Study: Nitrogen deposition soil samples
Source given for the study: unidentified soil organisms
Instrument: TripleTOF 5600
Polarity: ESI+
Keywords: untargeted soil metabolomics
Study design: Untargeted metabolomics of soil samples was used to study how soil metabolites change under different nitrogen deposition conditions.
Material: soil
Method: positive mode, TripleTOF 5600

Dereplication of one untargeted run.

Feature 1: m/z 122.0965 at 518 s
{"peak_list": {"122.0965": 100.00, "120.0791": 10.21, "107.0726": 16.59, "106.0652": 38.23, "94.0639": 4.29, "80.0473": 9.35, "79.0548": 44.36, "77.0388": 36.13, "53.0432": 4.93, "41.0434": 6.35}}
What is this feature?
Ion C8H12N+, likely [M+H]+ of C8H11N; structure open. Class: Pyridines and derivatives.
Peaks:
- m/z 122.0965 C8H12N+ precursor
- m/z 107.0726 C7H9N+•
- m/z 106.0652 C7H8N+ (loss of CH4)
- m/z 79.0548 C6H7+ (loss of C2H5N)
- m/z 77.0388 C6H5+ (loss of C2H7N)
Structure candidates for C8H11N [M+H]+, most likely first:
- 2,4,6-Trimethylpyridine, Cc1cc(C)nc(C)c1 28%
- 2,3,6-trimethylpyridine, Cc1ccc(C)c(C)n1 6%
- 2,3,5-Trimethylpyridine, Cc1cnc(C)c(C)c1 4%
- none of these 62%

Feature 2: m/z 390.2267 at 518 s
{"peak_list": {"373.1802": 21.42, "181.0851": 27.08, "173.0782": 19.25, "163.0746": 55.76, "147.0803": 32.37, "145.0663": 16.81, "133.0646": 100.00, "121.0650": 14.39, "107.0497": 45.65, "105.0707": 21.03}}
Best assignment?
Composition C22H32NO5+; not identified further.
Peaks:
- m/z 181.0851 C10H13O3+
- m/z 163.0746 C10H11O2+
- m/z 147.0803 C10H11O+
- m/z 133.0646 C9H9O+
- m/z 121.0650 C8H9O+
- m/z 107.0497 C7H7O+
- m/z 105.0707 C8H9+

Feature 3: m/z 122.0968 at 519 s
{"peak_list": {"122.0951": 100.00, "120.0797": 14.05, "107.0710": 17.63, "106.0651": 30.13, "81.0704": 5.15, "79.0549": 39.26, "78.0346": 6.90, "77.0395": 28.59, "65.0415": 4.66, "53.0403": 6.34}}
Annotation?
Ion C8H12N+, likely [M+H]+ of C8H11N; structure open. Class: Pyridines and derivatives.
Peaks:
- m/z 122.0951 C8H12N+ precursor
- m/z 106.0651 C7H8N+ (loss of CH4)
- m/z 81.0704 C6H9+ (loss of C2H3N)
- m/z 79.0549 C6H7+ (loss of C2H5N)
- m/z 78.0346 C5H4N+ (loss of C3H8)
- m/z 77.0395 C6H5+ (loss of C2H7N)
Structure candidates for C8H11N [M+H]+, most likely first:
- 2,4,6-Trimethylpyridine, Cc1cc(C)nc(C)c1 28%
- 2,3,6-trimethylpyridine, Cc1ccc(C)c(C)n1 6%
- 2,3,5-Trimethylpyridine, Cc1cnc(C)c(C)c1 4%
- none of these 62%

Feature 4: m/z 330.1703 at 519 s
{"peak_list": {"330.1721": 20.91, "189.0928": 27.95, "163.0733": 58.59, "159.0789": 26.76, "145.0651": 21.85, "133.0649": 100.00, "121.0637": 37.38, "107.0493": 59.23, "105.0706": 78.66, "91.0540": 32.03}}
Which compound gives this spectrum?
Level 3: C19H20O4 | [M+NH4]+ | 2,2`-{Methylenebis[(4,1-phenylene)oxymethylene]}bis(oxirane) or isomer | c1cc(OCC2CO2)ccc1Cc1ccc(OCC2CO2)cc1.
Peaks:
- m/z 330.1721 C19H24NO4+ precursor
- m/z 145.0651 C10H9O+
- m/z 133.0649 C9H9O+
- m/z 107.0493 C7H7O+
- m/z 91.0540 C7H7+

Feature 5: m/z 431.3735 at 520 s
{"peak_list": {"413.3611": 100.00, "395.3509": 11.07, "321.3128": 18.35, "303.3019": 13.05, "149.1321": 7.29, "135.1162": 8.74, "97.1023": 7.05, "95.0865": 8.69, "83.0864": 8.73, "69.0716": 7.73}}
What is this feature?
Ion C25H51O5+, likely [M+H]+ of C25H50O5; structure open. Class: Fatty Acyls.
Peaks:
- m/z 413.3611 C25H49O4+ (loss of H2O)
- m/z 395.3509 C25H47O3+ (loss of 2 H2O)
- m/z 149.1321 C11H17+
- m/z 135.1162 C10H15+
- m/z 97.1023 C7H13+
- m/z 95.0865 C7H11+
- m/z 83.0864 C6H11+

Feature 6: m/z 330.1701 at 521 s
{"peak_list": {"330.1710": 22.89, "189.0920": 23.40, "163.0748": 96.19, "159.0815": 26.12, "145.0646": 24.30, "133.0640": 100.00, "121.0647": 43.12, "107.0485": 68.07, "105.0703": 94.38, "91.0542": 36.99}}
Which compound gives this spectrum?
Formula C19H20O4, ion [M+NH4]+. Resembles 2,2`-{Methylenebis[(4,1-phenylene)oxymethylene]}bis(oxirane) (c1cc(OCC2CO2)ccc1Cc1ccc(OCC2CO2)cc1) but not peak for peak; possibly an isomer.
Peaks:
- m/z 330.1710 C19H24NO4+ precursor
- m/z 189.0920 C12H13O2+
- m/z 163.0748 C10H11O2+
- m/z 159.0815 C11H11O+
- m/z 145.0646 C10H9O+
- m/z 133.0640 C9H9O+
- m/z 121.0647 C8H9O+
- m/z 107.0485 C7H7O+
- m/z 91.0542 C7H7+

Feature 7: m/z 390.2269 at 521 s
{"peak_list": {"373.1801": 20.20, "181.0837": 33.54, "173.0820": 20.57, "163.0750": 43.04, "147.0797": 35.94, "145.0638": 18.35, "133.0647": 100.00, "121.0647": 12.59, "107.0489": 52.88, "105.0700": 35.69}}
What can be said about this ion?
Composition C22H32NO5+; not identified further.
Peaks:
- m/z 173.0820 C8H13O4+
- m/z 163.0750 C10H11O2+
- m/z 147.0797 C10H11O+
- m/z 133.0647 C9H9O+
- m/z 121.0647 C8H9O+
- m/z 107.0489 C7H7O+
- m/z 105.0700 C8H9+

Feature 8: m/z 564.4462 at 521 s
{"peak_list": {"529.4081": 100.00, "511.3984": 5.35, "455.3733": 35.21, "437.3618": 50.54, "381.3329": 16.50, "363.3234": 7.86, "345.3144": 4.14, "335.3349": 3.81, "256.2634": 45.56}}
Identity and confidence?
Composition C30H62NO8+; not identified further. Class: Glycerolipids.
Peaks:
- m/z 529.4081 C30H57O7+ (loss of H2O + NH3)
- m/z 511.3984 C30H55O6+ (loss of 2 H2O + NH3)
- m/z 455.3733 C27H51O5+
- m/z 437.3618 C27H49O4+
- m/z 256.2634 C16H34NO+

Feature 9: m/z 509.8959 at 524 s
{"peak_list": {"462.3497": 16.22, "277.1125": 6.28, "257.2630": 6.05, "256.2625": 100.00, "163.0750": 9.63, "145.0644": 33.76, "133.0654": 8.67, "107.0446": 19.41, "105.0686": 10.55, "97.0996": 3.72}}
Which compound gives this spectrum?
Unknown.

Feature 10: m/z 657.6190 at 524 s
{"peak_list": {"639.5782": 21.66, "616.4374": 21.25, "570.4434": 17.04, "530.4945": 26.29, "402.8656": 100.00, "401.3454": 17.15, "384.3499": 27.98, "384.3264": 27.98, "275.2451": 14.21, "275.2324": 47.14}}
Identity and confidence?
Not annotated.

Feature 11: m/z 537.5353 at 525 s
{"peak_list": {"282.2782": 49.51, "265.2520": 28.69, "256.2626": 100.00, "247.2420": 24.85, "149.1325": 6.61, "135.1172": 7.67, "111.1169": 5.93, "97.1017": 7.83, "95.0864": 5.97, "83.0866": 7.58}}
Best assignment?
Composition C34H69N2O2+; not identified further. Class: Fatty Acyls.
Peaks:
- m/z 282.2782 C18H36NO+
- m/z 265.2520 C18H33O+
- m/z 256.2626 C16H34NO+
- m/z 247.2420 C18H31+
- m/z 149.1325 C11H17+
- m/z 135.1172 C10H15+
- m/z 111.1169 C8H15+
- m/z 97.1017 C7H13+
- m/z 95.0864 C7H11+
- m/z 83.0866 C6H11+

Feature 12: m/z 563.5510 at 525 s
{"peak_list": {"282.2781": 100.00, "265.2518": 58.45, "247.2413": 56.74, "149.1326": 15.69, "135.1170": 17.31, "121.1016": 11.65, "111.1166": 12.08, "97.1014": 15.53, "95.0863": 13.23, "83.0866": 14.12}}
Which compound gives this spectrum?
Composition C36H71N2O2+; not identified further. Class: Fatty Acyls.
Peaks:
- m/z 282.2781 C18H36NO+
- m/z 265.2518 C18H33O+
- m/z 247.2413 C18H31+
- m/z 149.1326 C11H17+
- m/z 135.1170 C10H15+
- m/z 121.1016 C9H13+
- m/z 111.1166 C8H15+
- m/z 97.1014 C7H13+
- m/z 95.0863 C7H11+
- m/z 83.0866 C6H11+

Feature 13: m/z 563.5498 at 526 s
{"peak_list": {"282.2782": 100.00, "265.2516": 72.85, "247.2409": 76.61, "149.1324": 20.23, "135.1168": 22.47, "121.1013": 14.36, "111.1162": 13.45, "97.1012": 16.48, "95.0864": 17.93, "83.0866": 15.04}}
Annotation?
Composition C36H71N2O2+; not identified further.
Peaks:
- m/z 282.2782 C18H36NO+
- m/z 265.2516 C18H33O+
- m/z 247.2409 C18H31+
- m/z 149.1324 C11H17+
- m/z 135.1168 C10H15+
- m/z 121.1013 C9H13+
- m/z 111.1162 C8H15+
- m/z 97.1012 C7H13+
- m/z 95.0864 C7H11+
- m/z 83.0866 C6H11+

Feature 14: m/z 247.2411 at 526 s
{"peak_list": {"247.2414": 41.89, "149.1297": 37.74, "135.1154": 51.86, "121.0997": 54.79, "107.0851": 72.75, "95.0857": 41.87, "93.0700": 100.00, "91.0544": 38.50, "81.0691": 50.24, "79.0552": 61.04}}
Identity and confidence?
Composition C18H31+; not identified further.
Peaks:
- m/z 247.2414 C18H31+ precursor
- m/z 107.0851 C8H11+
- m/z 95.0857 C7H11+
- m/z 93.0700 C7H9+
- m/z 91.0544 C7H7+
- m/z 81.0691 C6H9+
- m/z 79.0552 C6H7+

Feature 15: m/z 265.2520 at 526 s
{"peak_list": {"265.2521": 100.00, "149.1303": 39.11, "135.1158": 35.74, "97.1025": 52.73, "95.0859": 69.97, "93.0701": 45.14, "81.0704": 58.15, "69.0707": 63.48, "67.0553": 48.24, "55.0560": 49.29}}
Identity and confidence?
Ion C18H33O+, likely [M+H-H2O]+ of C18H34O2; structure open. Class: Fatty Acyls.
Peaks:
- m/z 265.2521 C18H33O+ precursor
- m/z 95.0859 C7H11+
- m/z 93.0701 C7H9+
- m/z 81.0704 C6H9+
- m/z 69.0707 C5H9+
- m/z 67.0553 C5H7+

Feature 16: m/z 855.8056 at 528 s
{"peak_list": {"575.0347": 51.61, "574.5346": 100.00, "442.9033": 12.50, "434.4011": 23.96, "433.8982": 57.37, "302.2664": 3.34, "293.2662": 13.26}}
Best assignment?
No annotation.

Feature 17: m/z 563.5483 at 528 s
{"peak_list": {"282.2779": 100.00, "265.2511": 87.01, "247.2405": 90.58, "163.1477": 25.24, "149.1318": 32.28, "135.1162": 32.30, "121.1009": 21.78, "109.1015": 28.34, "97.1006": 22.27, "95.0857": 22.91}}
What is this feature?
Composition C36H71N2O2+; not identified further. Class: Fatty Acyls.
Peaks:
- m/z 282.2779 C18H36NO+
- m/z 265.2511 C18H33O+
- m/z 247.2405 C18H31+
- m/z 163.1477 C12H19+
- m/z 149.1318 C11H17+
- m/z 135.1162 C10H15+
- m/z 121.1009 C9H13+
- m/z 109.1015 C8H13+
- m/z 97.1006 C7H13+
- m/z 95.0857 C7H11+

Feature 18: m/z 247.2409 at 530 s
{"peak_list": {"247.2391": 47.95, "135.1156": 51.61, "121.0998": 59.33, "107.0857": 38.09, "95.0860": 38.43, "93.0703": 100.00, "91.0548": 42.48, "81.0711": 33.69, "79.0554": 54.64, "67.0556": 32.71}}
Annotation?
Composition C18H31+; not identified further.
Peaks:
- m/z 107.0857 C8H11+
- m/z 95.0860 C7H11+
- m/z 93.0703 C7H9+
- m/z 91.0548 C7H7+
- m/z 81.0711 C6H9+
- m/z 79.0554 C6H7+

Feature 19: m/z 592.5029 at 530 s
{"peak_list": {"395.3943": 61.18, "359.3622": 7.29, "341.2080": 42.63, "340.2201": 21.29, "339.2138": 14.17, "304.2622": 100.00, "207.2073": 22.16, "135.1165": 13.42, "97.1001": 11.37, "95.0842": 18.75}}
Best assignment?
Unknown.

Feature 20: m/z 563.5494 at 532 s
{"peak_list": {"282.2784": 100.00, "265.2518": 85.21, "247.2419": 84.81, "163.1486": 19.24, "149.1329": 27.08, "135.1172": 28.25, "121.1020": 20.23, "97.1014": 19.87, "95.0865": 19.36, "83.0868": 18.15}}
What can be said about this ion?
Composition C36H71N2O2+; not identified further. Class: Fatty Acyls.
Peaks:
- m/z 282.2784 C18H36NO+
- m/z 265.2518 C18H33O+
- m/z 247.2419 C18H31+
- m/z 163.1486 C12H19+
- m/z 149.1329 C11H17+
- m/z 135.1172 C10H15+
- m/z 121.1020 C9H13+
- m/z 97.1014 C7H13+
- m/z 95.0865 C7H11+

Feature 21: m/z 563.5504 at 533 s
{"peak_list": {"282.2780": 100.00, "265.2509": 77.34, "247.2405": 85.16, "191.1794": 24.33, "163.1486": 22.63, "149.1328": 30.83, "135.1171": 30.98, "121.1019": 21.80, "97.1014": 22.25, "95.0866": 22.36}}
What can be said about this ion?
Composition C36H71N2O2+; not identified further.
Peaks:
- m/z 282.2780 C18H36NO+
- m/z 191.1794 C14H23+
- m/z 163.1486 C12H19+
- m/z 149.1328 C11H17+
- m/z 135.1171 C10H15+
- m/z 121.1019 C9H13+
- m/z 97.1014 C7H13+
- m/z 95.0866 C7H11+

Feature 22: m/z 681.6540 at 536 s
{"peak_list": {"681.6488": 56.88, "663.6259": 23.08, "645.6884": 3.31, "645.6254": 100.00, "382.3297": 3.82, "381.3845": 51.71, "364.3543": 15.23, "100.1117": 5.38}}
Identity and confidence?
Ion C42H85N2O4+, likely [M+H]+ of C42H84N2O4; structure open.
Peaks:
- m/z 681.6488 C42H85N2O4+ precursor
- m/z 645.6254 C42H81N2O2+ (loss of 2 H2O)
- m/z 381.3845 C24H49N2O+
- m/z 100.1117 C6H14N+
Structure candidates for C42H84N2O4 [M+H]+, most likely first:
- CCCCCCC(O)CCCCCCCCCCC(=O)NCCCCCCNC(=O)CCCCCCCCCCC(O)CCCCCC 46%
- CCCCCCCCC(O)CCCCCCCCC(=O)NCCCCCCNC(=O)CCCCCCCCC(O)CCCCCCCC 5%
- none of these 49%

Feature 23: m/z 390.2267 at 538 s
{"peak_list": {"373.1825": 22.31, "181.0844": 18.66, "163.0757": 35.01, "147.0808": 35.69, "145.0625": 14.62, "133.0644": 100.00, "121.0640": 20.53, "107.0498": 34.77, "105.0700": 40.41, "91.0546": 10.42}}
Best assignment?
Composition C22H32NO5+; not identified further.
Peaks:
- m/z 163.0757 C10H11O2+
- m/z 147.0808 C10H11O+
- m/z 133.0644 C9H9O+
- m/z 121.0640 C8H9O+
- m/z 107.0498 C7H7O+
- m/z 105.0700 C8H9+
- m/z 91.0546 C7H7+

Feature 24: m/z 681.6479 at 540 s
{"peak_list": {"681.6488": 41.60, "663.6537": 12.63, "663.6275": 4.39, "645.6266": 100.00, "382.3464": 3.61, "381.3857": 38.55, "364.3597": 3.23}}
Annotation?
Ion C42H85N2O4+, likely [M+H]+ of C42H84N2O4; structure open. Class: Fatty Acyls.
Peaks:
- m/z 681.6488 C42H85N2O4+ precursor
- m/z 645.6266 C42H81N2O2+ (loss of 2 H2O)
- m/z 381.3857 C24H49N2O+
Structure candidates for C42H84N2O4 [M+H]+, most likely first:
- CCCCCCC(O)CCCCCCCCCCC(=O)NCCCCCCNC(=O)CCCCCCCCCCC(O)CCCCCC 46%
- CCCCCCCCC(O)CCCCCCCCC(=O)NCCCCCCNC(=O)CCCCCCCCC(O)CCCCCCCC 5%
- none of these 49%

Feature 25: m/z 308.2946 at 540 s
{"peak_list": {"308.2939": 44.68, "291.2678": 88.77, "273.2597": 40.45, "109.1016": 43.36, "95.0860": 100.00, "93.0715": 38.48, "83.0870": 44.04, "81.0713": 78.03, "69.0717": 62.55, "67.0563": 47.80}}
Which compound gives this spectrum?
Composition C20H38NO+; not identified further.
Peaks:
- m/z 308.2939 C20H38NO+ precursor
- m/z 291.2678 C20H35O+ (loss of NH3)
- m/z 273.2597 C20H33+ (loss of H2O + NH3)
- m/z 109.1016 C8H13+
- m/z 95.0860 C7H11+

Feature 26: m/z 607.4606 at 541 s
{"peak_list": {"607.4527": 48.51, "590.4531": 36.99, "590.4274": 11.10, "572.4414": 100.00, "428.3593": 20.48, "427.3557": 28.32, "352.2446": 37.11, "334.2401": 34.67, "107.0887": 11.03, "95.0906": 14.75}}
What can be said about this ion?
Unknown.

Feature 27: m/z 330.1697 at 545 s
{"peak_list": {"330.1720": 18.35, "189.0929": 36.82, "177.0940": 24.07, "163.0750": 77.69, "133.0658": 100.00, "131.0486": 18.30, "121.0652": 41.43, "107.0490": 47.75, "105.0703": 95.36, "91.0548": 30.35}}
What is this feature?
[M+NH4]+ of C19H20O4. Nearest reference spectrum 2,2`-{Methylenebis[(4,1-phenylene)oxymethylene]}bis(oxirane), c1cc(Cc2ccc(OCC3CO3)cc2)ccc1OCC1CO1; the fit is partial, so an isomer is as likely.
Peaks:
- m/z 330.1720 C19H24NO4+ precursor
- m/z 163.0750 C10H11O2+
- m/z 133.0658 C9H9O+
- m/z 121.0652 C8H9O+
- m/z 107.0490 C7H7O+
- m/z 91.0548 C7H7+

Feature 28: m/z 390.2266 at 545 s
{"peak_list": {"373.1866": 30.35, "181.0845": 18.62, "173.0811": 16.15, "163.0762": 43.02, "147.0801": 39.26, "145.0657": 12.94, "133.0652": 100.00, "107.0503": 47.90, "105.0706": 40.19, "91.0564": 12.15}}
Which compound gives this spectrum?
Composition C22H32NO5+; not identified further.
Peaks:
- m/z 173.0811 C8H13O4+
- m/z 163.0762 C10H11O2+
- m/z 147.0801 C10H11O+
- m/z 145.0657 C10H9O+
- m/z 133.0652 C9H9O+
- m/z 107.0503 C7H7O+
- m/z 105.0706 C8H9+

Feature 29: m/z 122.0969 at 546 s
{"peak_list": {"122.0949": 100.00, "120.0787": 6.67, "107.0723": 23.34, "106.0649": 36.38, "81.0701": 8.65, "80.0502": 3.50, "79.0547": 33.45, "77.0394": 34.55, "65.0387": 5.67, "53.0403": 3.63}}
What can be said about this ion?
No annotation.

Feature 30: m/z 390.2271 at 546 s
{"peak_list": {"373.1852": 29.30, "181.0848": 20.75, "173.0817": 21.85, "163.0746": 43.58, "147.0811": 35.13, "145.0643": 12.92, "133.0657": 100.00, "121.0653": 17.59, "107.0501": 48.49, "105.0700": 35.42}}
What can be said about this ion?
Composition C22H32NO5+; not identified further.
Peaks:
- m/z 173.0817 C8H13O4+
- m/z 163.0746 C10H11O2+
- m/z 147.0811 C10H11O+
- m/z 145.0643 C10H9O+
- m/z 133.0657 C9H9O+
- m/z 121.0653 C8H9O+
- m/z 107.0501 C7H7O+
- m/z 105.0700 C8H9+
